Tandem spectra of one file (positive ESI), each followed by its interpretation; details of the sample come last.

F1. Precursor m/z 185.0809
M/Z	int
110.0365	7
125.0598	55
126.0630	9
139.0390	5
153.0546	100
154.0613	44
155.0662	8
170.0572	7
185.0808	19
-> [M+H]+, C9H12O4, COc1cc(O)cc(OC)c1OC, 3,4,5-Trimethoxyphenol [level 2]. Compound class: Phenols. Retention time: 87 s.
Annotated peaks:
- 185.0808 = precursor
- 153.0546 = C8H9O3+ (CH4O lost)
- 139.0390 = C7H7O3+ (C2H6O lost)
- 125.0598 = C7H9O2+ (C2H4O2 lost)

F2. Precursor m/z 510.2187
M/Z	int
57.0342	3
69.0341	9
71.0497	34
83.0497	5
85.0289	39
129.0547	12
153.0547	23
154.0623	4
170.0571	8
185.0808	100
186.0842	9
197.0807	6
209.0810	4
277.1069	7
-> Not annotated. Retention time: 89 s.

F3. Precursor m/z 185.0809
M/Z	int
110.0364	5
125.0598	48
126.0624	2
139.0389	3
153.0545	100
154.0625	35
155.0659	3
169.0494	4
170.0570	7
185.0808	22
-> [M+H]+ of 3,4,5-Trimethoxyphenol (C9H12O4); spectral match. COc1cc(O)cc(OC)c1OC Isomers are not excluded. Possibly an in-source product of F2. Retention time: 89 s.
Annotated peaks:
- 185.0808 = precursor
- 154.0625 = C8H10O3+•
- 153.0545 = C8H9O3+ (CH4O lost)
- 139.0389 = C7H7O3+ (C2H6O lost)
- 125.0598 = C7H9O2+ (C2H4O2 lost)

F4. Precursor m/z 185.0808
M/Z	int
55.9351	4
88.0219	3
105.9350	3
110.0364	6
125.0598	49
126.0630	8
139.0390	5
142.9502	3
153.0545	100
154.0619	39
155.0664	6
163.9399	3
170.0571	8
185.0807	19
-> [M+H]+, C9H12O4, COc1cc(O)cc(OC)c1OC, 3,4,5-Trimethoxyphenol [level 2] Co-elutes with F2, which gives this ion as a fragment: possibly formed in the source. Retention time: 91 s.
Annotated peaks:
- 185.0807 = precursor
- 154.0619 = C8H10O3+•
- 153.0545 = C8H9O3+ (CH4O lost)
- 139.0390 = C7H7O3+ (C2H6O lost)
- 125.0598 = C7H9O2+ (C2H4O2 lost)

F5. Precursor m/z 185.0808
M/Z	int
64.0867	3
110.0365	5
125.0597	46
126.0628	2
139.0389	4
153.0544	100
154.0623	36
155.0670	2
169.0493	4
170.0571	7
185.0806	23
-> [M+H]+, C9H12O4, COc1cc(O)cc(OC)c1OC, 3,4,5-Trimethoxyphenol [level 2] Stereochemistry is not determined. (Benzenoids > Phenols) May be an in-source fragment of F2. Retention time: 93 s.
Annotated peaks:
- 185.0806 = precursor
- 154.0623 = C8H10O3+•
- 153.0544 = C8H9O3+ (CH4O lost)
- 139.0389 = C7H7O3+ (C2H6O lost)
- 125.0597 = C7H9O2+ (C2H4O2 lost)

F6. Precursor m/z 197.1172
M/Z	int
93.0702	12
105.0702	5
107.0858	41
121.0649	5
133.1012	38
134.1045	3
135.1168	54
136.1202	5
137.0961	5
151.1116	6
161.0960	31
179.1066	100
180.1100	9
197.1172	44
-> [M+H]+, C11H16O3, CC1(C)CC(O)CC2(C)OC(=O)C=C12, Loliolide [level 2]. Retention time: 135 s.
Annotated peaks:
- 197.1172 = precursor
- 179.1066 = C11H15O2+ (H2O lost)
- 161.0960 = C11H13O+ (2 H2O lost)
- 151.1116 = C10H15O+ (CH2O2 lost)
- 137.0961 = C9H13O+ (C2H4O2 lost)
- 121.0649 = C8H9O+ (C3H8O2 lost)
- 107.0858 = C8H11+ (C3H6O3 lost)
- 105.0702 = C8H9+ (C3H8O3 lost)
- 93.0702 = C7H9+

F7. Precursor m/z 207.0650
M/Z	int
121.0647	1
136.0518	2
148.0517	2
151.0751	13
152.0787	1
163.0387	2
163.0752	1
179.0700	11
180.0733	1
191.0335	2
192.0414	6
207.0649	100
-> Putatively Scoparone (C11H10O4, [M+H]+): COc1cc2ccc(=O)oc2cc1OC. Retention time: 152 s.
Annotated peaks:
- 207.0649 = precursor
- 192.0414 = C10H8O4+•
- 191.0335 = C10H7O4+ (CH4 lost)
- 179.0700 = C10H11O3+ (CO lost)
- 163.0752 = C10H11O2+ (CO2 lost)
- 163.0387 = C9H7O3+ (C2H4O lost)
- 151.0751 = C9H11O2+ (C2O2 lost)
- 148.0517 = C9H8O2+•
- 136.0518 = C8H8O2+•
- 121.0647 = C8H9O+ (C3H2O3 lost)

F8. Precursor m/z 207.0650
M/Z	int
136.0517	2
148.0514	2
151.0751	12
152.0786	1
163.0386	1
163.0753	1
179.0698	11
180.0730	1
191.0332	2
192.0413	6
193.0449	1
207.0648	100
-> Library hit: Scoparone; C11H10O4; [M+H]+; COc1cc2ccc(=O)oc2cc1OC. A positional isomer or stereoisomer could give the same spectrum. Retention time: 156 s.
Annotated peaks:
- 207.0648 = precursor
- 192.0413 = C10H8O4+•
- 191.0332 = C10H7O4+ (CH4 lost)
- 179.0698 = C10H11O3+ (CO lost)
- 163.0753 = C10H11O2+ (CO2 lost)
- 163.0386 = C9H7O3+ (C2H4O lost)
- 151.0751 = C9H11O2+ (C2O2 lost)
- 148.0514 = C9H8O2+•
- 136.0517 = C8H8O2+•

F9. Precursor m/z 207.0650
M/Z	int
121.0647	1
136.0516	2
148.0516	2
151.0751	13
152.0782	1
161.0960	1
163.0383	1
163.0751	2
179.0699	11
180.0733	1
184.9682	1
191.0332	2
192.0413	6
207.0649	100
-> Scoparone, C11H10O4, [M+H]+, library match (level 2). SMILES COc1cc2ccc(=O)oc2cc1OC No standard was run, so an isomer is possible. Compound class: Coumarins and derivatives. Retention time: 159 s.
Annotated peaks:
- 207.0649 = precursor
- 192.0413 = C10H8O4+•
- 179.0699 = C10H11O3+ (CO lost)
- 163.0751 = C10H11O2+ (CO2 lost)
- 151.0751 = C9H11O2+ (C2O2 lost)
- 148.0516 = C9H8O2+•
- 136.0516 = C8H8O2+•
- 121.0647 = C8H9O+ (C3H2O3 lost)

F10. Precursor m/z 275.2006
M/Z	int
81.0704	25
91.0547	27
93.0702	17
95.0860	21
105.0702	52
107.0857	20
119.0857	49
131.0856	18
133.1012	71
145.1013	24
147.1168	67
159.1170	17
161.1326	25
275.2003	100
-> [M+H-H2O]+ of FA 18:4;O, C18H28O3; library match, given at the level the spectrum supports. Compound class: fatty acid. Retention time: 175 s.
Annotated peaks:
- 275.2003 = precursor
- 161.1326 = C12H17+
- 131.0856 = C10H11+
- 119.0857 = C9H11+
- 107.0857 = C8H11+
- 105.0702 = C8H9+
- 95.0860 = C7H11+
- 93.0702 = C7H9+
- 91.0547 = C7H7+
- 81.0704 = C6H9+

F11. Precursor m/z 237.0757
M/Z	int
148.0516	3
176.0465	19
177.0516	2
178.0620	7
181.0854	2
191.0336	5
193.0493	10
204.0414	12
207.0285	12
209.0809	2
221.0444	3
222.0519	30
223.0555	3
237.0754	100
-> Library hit: 6,7,8-trimethoxychromen-2-one; C12H12O5; [M+H]+; COc1cc2ccc(=O)oc2c(OC)c1OC. No standard was run, so an isomer is possible. Retention time: 177 s.
Annotated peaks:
- 237.0754 = precursor
- 222.0519 = C11H10O5+•
- 221.0444 = C11H9O5+ (CH4 lost)
- 209.0809 = C11H13O4+ (CO lost)
- 207.0285 = C10H7O5+ (C2H6 lost)
- 204.0414 = C11H8O4+•
- 193.0493 = C10H9O4+ (C2H4O lost)
- 191.0336 = C10H7O4+ (C2H6O lost)
- 181.0854 = C10H13O3+ (C2O2 lost)
- 178.0620 = C10H10O3+•
- 176.0465 = C10H8O3+•

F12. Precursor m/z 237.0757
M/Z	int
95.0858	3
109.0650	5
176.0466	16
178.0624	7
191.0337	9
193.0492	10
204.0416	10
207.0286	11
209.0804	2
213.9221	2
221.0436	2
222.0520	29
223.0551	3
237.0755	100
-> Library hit: 6,7,8-trimethoxychromen-2-one; C12H12O5; [M+H]+; COc1cc2ccc(=O)oc2c(OC)c1OC. Isomers are not excluded. Belongs to Phenylpropanoids and polyketides / Coumarins and derivatives. Retention time: 181 s.
Annotated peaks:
- 237.0755 = precursor
- 222.0520 = C11H10O5+•
- 209.0804 = C11H13O4+ (CO lost)
- 207.0286 = C10H7O5+ (C2H6 lost)
- 204.0416 = C11H8O4+•
- 193.0492 = C10H9O4+ (C2H4O lost)
- 191.0337 = C10H7O4+ (C2H6O lost)
- 178.0624 = C10H10O3+•
- 176.0466 = C10H8O3+•

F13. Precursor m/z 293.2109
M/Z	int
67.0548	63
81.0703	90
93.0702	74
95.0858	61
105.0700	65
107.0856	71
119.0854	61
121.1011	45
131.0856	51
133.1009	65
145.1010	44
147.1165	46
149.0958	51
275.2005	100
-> Lipid FA 18:2;O3 (C18H32O5, [M+H-2H2O]+), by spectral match. Retention time: 182 s.
Annotated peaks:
- 275.2005 = C18H27O2+ (H2O lost)
- 149.0958 = C10H13O+
- 131.0856 = C10H11+
- 119.0854 = C9H11+
- 107.0856 = C8H11+
- 105.0700 = C8H9+
- 95.0858 = C7H11+
- 93.0702 = C7H9+
- 81.0703 = C6H9+
- 67.0548 = C5H7+

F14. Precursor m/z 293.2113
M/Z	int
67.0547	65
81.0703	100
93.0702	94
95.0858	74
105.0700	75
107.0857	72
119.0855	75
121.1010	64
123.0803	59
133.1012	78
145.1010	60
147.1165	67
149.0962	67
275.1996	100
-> Lipid FA 18:3;O2 (C18H30O4, [M+H-H2O]+), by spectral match. Retention time: 186 s.
Annotated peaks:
- 275.1996 = C18H27O2+ (H2O lost)
- 149.0962 = C10H13O+
- 123.0803 = C8H11O+
- 119.0855 = C9H11+
- 107.0857 = C8H11+
- 105.0700 = C8H9+
- 95.0858 = C7H11+
- 93.0702 = C7H9+
- 81.0703 = C6H9+
- 67.0547 = C5H7+

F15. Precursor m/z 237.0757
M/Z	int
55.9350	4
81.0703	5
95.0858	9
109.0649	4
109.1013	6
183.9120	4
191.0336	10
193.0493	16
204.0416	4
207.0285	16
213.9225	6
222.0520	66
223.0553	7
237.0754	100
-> [M+H]+ of C12H12O5. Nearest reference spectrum 5,6,7-Trimethoxycoumarin, COc1cc2oc(=O)ccc2c(OC)c1OC; the fit is partial, so an isomer is as likely. (Coumarins and derivatives). Retention time: 192 s.
Annotated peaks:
- 237.0754 = precursor
- 222.0520 = C11H10O5+•
- 207.0285 = C10H7O5+ (C2H6 lost)
- 193.0493 = C10H9O4+ (C2H4O lost)
- 191.0336 = C10H7O4+ (C2H6O lost)
- 109.0649 = C7H9O+
- 81.0703 = C6H9+

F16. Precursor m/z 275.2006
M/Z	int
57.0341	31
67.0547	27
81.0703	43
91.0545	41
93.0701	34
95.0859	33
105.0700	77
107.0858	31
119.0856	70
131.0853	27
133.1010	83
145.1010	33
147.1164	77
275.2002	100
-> Lipid FA 18:4;O (C18H28O3, [M+H-H2O]+), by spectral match. Only the carbons, unsaturation and extra oxygens of the chain are known. Belongs to fatty acid. Retention time: 193 s.
Annotated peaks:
- 275.2002 = precursor
- 131.0853 = C10H11+
- 119.0856 = C9H11+
- 107.0858 = C8H11+
- 105.0700 = C8H9+
- 95.0859 = C7H11+
- 93.0701 = C7H9+
- 91.0545 = C7H7+
- 81.0703 = C6H9+
- 67.0547 = C5H7+
- 57.0341 = C3H5O+

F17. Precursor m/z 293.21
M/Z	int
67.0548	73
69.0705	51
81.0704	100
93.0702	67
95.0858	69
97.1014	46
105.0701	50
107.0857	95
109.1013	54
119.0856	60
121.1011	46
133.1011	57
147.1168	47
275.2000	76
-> FA 18:3;O2, C18H30O4, [M+H-H2O]+ (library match). Only the carbons, unsaturation and extra oxygens of the chain are known. Compound class: fatty acid. Retention time: 198 s.
Annotated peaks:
- 275.2000 = C18H27O2+ (H2O lost)
- 119.0856 = C9H11+
- 109.1013 = C8H13+
- 107.0857 = C8H11+
- 105.0701 = C8H9+
- 97.1014 = C7H13+
- 95.0858 = C7H11+
- 93.0702 = C7H9+
- 81.0704 = C6H9+
- 69.0705 = C5H9+
- 67.0548 = C5H7+

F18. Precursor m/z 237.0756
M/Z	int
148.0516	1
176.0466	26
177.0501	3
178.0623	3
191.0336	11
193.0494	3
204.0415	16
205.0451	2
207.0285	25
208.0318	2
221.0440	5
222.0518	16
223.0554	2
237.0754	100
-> Level 2: 6,7,8-trimethoxychromen-2-one | C12H12O5 | [M+H]+ | COc1cc2ccc(=O)oc2c(OC)c1OC. Retention time: 199 s.
Annotated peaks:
- 237.0754 = precursor
- 222.0518 = C11H10O5+•
- 221.0440 = C11H9O5+ (CH4 lost)
- 207.0285 = C10H7O5+ (C2H6 lost)
- 204.0415 = C11H8O4+•
- 193.0494 = C10H9O4+ (C2H4O lost)
- 191.0336 = C10H7O4+ (C2H6O lost)
- 178.0623 = C10H10O3+•
- 176.0466 = C10H8O3+•

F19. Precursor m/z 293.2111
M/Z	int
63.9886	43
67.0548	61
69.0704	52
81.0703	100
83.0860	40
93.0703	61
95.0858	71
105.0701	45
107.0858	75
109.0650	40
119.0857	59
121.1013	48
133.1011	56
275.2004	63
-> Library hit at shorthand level: FA 18:3;O2 | C18H30O4 | [M+H-H2O]+. Only the carbons, unsaturation and extra oxygens of the chain are known. Retention time: 201 s.
Annotated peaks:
- 275.2004 = C18H27O2+ (H2O lost)
- 119.0857 = C9H11+
- 109.0650 = C7H9O+
- 107.0858 = C8H11+
- 105.0701 = C8H9+
- 95.0858 = C7H11+
- 93.0703 = C7H9+
- 83.0860 = C6H11+
- 81.0703 = C6H9+
- 69.0704 = C5H9+
- 67.0548 = C5H7+

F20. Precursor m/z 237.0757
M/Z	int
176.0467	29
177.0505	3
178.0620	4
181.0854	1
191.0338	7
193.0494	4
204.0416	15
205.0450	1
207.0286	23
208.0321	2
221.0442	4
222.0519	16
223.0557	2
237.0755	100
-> Putatively 6,7,8-trimethoxychromen-2-one (C12H12O5, [M+H]+): c1(OC)c(OC)c(OC)cc2ccc(=O)oc12 Regioisomers cannot be ruled out by MS2. Class: Coumarins and derivatives. Retention time: 202 s.
Annotated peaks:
- 237.0755 = precursor
- 222.0519 = C11H10O5+•
- 221.0442 = C11H9O5+ (CH4 lost)
- 207.0286 = C10H7O5+ (C2H6 lost)
- 204.0416 = C11H8O4+•
- 193.0494 = C10H9O4+ (C2H4O lost)
- 191.0338 = C10H7O4+ (C2H6O lost)
- 181.0854 = C10H13O3+ (C2O2 lost)
- 178.0620 = C10H10O3+•
- 176.0467 = C10H8O3+•

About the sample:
Species: Euphorbiaceae
Instrument: Q-Exactive Plus
Preparation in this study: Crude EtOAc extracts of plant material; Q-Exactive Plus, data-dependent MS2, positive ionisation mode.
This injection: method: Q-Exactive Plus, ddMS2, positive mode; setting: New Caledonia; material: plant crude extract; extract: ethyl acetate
Title: New Caledonian Euphorbiaceae part1
